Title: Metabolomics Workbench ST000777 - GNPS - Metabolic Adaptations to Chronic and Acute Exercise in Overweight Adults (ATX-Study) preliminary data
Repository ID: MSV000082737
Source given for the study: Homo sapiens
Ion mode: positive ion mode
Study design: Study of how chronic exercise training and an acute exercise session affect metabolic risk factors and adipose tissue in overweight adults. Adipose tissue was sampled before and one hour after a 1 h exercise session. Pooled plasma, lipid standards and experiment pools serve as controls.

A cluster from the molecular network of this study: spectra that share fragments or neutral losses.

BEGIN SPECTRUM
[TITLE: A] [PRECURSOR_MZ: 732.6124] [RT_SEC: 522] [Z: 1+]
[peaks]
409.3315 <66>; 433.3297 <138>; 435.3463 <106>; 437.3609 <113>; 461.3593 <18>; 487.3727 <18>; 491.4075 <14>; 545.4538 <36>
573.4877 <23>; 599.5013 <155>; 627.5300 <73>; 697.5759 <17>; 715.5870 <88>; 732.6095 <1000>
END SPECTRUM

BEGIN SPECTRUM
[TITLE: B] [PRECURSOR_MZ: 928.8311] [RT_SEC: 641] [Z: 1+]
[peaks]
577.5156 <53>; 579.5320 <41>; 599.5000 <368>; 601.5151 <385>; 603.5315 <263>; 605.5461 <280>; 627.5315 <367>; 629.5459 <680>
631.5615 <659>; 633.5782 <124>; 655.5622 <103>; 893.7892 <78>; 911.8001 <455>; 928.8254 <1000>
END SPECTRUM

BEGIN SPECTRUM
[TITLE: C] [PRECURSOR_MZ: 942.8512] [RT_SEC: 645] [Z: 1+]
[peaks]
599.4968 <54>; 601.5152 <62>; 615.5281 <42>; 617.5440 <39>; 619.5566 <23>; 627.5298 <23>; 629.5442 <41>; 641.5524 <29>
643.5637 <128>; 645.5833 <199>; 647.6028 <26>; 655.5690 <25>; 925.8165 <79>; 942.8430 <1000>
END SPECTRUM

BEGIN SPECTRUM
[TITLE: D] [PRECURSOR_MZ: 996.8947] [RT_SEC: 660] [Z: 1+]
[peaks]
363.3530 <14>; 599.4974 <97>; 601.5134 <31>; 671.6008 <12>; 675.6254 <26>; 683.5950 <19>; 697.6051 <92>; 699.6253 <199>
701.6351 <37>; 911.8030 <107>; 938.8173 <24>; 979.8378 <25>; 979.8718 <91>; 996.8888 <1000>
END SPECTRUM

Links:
C = B +CH2 (14.0201)
B = A +C14H28 (196.2187)
D = B +C5H8 (68.0636)

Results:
B: Level 3: TG 56:4 | C59H106O6 | [M+NH4]+.
C: Tentative: TG 57:4 (C60H108O6, [M+NH4]+). Class: triacylglycerol.
A: C45H82NO6+; most likely C45H78O6 as [M+NH4]+. No structure assigned. Likely class: Glycerolipids.
D: Fragment formulas: 979.8718 C64H115O6+, 938.8173 C60H108NO6+, 911.8030 C59H107O6+, 699.6253 C46H83O4+, 683.5950 C45H79O4+, 675.6254 C44H83O4+. C64H118NO6+; most likely C64H114O6 as [M+NH4]+. No structure assigned. Likely class: Glycerolipids. Estimated probability 0.94.
